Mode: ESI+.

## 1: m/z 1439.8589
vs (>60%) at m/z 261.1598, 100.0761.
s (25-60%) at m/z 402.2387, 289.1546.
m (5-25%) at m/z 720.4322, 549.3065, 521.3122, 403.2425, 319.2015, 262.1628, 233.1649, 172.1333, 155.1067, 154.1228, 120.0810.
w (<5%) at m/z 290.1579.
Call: Composition C80H115N10O14+; not identified further. (p = 1.00). Elutes at 7.6 min.
Annotated peaks: 402.2387 C22H32N3O4+; 319.2015 C18H27N2O3+; 289.1546 C16H21N2O3+; 261.1598 C15H21N2O2+; 233.1649 C14H21N2O+; 172.1333 C9H18NO2+; 155.1067 C9H15O2+; 154.1228 C9H16NO+; 120.0810 C8H10N+; 100.0761 C5H10NO+
Chance of each structure for C40H57N5O7 [2M+H]+: Carfilzomib, CC(C)CC(NC(=O)C(CCc1ccccc1)NC(=O)CN1CCOCC1)C(=O)NC(Cc1ccccc1)C(=O)NC(CC(C)C)C(=O)C1(C)CO1 30%; CCC(C)C(NC(=O)C(CCc1ccccc1)NC(=O)CN1CCOCC1)C(=O)NC(Cc1ccccc1)C(=O)NC(CC(C)C)C(=O)C1(C)CO1 5%; CCCCC(NC(=O)C(Cc1ccccc1)NC(=O)C(CC(C)C)NC(=O)C(CCc1ccccc1)NC(=O)CN1CCOCC1)C(=O)C1(C)CO1 4%; CCC(C)C(NC(=O)C(Cc1ccccc1)NC(=O)C(CC(C)C)NC(=O)C(CCc1ccccc1)NC(=O)CN1CCOCC1)C(=O)C1(C)CO1 3%; other 58%

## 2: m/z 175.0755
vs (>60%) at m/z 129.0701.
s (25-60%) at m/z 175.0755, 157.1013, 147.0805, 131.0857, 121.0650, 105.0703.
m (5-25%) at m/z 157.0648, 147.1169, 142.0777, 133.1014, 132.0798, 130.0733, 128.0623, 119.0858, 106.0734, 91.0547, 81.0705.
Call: Composition C11H11O2+; not identified further. (p = 1.00). Elutes at 7.9 min.
Annotated peaks: 175.0755 C11H11O2+ precursor; 157.0648 C11H9O+; 147.0805 C10H11O+; 131.0857 C10H11+; 129.0701 C10H9+; 121.0650 C8H9O+; 119.0858 C9H11+; 105.0703 C8H9+; 91.0547 C7H7+

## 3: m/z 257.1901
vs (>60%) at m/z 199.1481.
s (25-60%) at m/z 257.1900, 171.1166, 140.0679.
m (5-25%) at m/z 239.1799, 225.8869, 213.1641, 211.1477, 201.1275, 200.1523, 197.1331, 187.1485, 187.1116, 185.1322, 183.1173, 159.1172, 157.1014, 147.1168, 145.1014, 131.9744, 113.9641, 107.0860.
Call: Composition C18H25O+; not identified further. (p = 0.99). Elutes at 7.5 min.
Annotated peaks: 257.1900 C18H25O+ precursor; 239.1799 C18H23+; 213.1641 C16H21+; 211.1477 C16H19+; 201.1275 C14H17O+; 199.1481 C15H19+; 197.1331 C15H17+; 187.1485 C14H19+; 187.1116 C13H15O+; 185.1322 C14H17+; 183.1173 C14H15+; 171.1166 C13H15+; 159.1172 C12H15+; 157.1014 C12H13+; 147.1168 C11H15+; 145.1014 C11H13+; 107.0860 C8H11+
Chance of each structure for C18H26O2 [M+H-H2O]+: CC(=O)C=CC=C(C)C=CC1=C(C)C(O)CCC1(C)C 21%; CC(=O)C=CC=C(C)C=CC1=C(C)CCC(O)C1(C)C (in silico) 3%; other 76%

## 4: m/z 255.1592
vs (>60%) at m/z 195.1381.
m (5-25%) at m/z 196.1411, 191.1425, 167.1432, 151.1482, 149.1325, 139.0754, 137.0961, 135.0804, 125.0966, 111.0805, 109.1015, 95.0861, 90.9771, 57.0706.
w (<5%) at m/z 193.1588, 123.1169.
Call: Composition C14H23O4+; not identified further. (p = 0.99). Elutes at 7.8 min.
Annotated peaks: 195.1381 C12H19O2+; 193.1588 C13H21O+; 191.1425 C13H19O+; 167.1432 C11H19O+; 151.1482 C11H19+; 149.1325 C11H17+; 139.0754 C8H11O2+; 137.0961 C9H13O+; 135.0804 C9H11O+; 125.0966 C8H13O+; 123.1169 C9H15+; 111.0805 C7H11O+; 109.1015 C8H13+; 95.0861 C7H11+; 57.0706 C4H9+

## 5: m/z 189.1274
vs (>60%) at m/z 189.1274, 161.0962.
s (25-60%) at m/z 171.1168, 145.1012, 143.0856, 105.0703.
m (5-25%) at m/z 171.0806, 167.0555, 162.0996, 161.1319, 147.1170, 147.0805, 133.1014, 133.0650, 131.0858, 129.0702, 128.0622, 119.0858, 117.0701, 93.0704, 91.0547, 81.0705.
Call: Composition C13H17O+; not identified further. (p = 1.00). Elutes at 7.9 min.
Annotated peaks: 189.1274 C13H17O+ precursor; 171.1168 C13H15+; 161.1319 C12H17+; 161.0962 C11H13O+; 147.1170 C11H15+; 147.0805 C10H11O+; 145.1012 C11H13+; 143.0856 C11H11+; 133.1014 C10H13+; 133.0650 C9H9O+; 131.0858 C10H11+; 129.0702 C10H9+; 128.0622 C10H8+•; 119.0858 C9H11+; 117.0701 C9H9+; 105.0703 C8H9+; 93.0704 C7H9+; 91.0547 C7H7+; 81.0705 C6H9+

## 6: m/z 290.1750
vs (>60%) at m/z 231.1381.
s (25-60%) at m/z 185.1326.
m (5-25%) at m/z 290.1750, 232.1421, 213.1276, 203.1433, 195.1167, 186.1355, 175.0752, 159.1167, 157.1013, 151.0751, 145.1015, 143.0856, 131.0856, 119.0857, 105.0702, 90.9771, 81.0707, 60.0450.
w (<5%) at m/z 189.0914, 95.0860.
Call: Composition C17H24NO3+; not identified further. (p = 1.00). Elutes at 7.9 min.
Annotated peaks: 290.1750 C17H24NO3+ precursor; 231.1381 C15H19O2+; 213.1276 C15H17O+; 203.1433 C14H19O+; 195.1167 C15H15+; 189.0914 C12H13O2+; 185.1326 C14H17+; 175.0752 C11H11O2+; 159.1167 C12H15+; 157.1013 C12H13+; 151.0751 C9H11O2+; 145.1015 C11H13+; 143.0856 C11H11+; 131.0856 C10H11+; 119.0857 C9H11+; 105.0702 C8H9+; 95.0860 C7H11+; 81.0707 C6H9+; 60.0450 C2H6NO+

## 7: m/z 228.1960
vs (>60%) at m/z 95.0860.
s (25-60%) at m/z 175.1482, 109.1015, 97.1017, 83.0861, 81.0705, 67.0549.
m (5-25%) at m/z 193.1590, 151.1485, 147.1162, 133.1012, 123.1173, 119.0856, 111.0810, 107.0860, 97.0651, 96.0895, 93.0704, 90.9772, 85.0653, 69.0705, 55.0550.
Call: Composition C13H26NO2+; not identified further. Class: Fatty Acyls. (p = 1.00). Elutes at 7.5 min.
Annotated peaks: 193.1590 C13H21O+; 175.1482 C13H19+; 151.1485 C11H19+; 147.1162 C11H15+; 133.1012 C10H13+; 123.1173 C9H15+; 119.0856 C9H11+; 111.0810 C7H11O+; 109.1015 C8H13+; 107.0860 C8H11+; 97.1017 C7H13+; 97.0651 C6H9O+; 95.0860 C7H11+; 93.0704 C7H9+; 85.0653 C5H9O+; 83.0861 C6H11+; 81.0705 C6H9+; 69.0705 C5H9+; 67.0549 C5H7+; 55.0550 C4H7+

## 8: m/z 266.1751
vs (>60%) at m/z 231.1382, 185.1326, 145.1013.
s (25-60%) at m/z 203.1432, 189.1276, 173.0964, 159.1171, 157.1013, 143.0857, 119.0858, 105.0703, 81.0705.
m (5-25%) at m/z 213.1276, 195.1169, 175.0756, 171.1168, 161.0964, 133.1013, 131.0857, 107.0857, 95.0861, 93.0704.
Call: Likely formula C15H20O3 ([M+NH4]+, ion C15H24NO3+). Class: Prenol lipids. (p = 0.99). Elutes at 7.9 min.
Annotated peaks: 231.1382 C15H19O2+; 213.1276 C15H17O+; 203.1432 C14H19O+; 195.1169 C15H15+; 189.1276 C13H17O+; 185.1326 C14H17+; 173.0964 C12H13O+; 171.1168 C13H15+; 161.0964 C11H13O+; 159.1171 C12H15+; 157.1013 C12H13+; 145.1013 C11H13+; 143.0857 C11H11+; 133.1013 C10H13+; 131.0857 C10H11+; 119.0858 C9H11+; 107.0857 C8H11+; 105.0703 C8H9+; 95.0861 C7H11+; 93.0704 C7H9+; 81.0705 C6H9+
Chance of each structure for C15H20O3 [M+NH4]+: parthenolide, C=C1C(=O)OC2C1CCC(C)=CCCC1(C)OC21 26%; C=C1C(=O)OC2CC(C)C(CCC(C)=O)=CCC12 4%; other 70%

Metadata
Instrument: Q Exactive HF
Preparation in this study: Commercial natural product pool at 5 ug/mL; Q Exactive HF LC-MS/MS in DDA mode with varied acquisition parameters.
Material: commercial natural products pool
Method: DDA, isolation window setting 3
Dose: 5 ug/mL
Data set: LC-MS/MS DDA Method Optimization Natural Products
Tags: Natural compounds, Parameters, DDA
Accession: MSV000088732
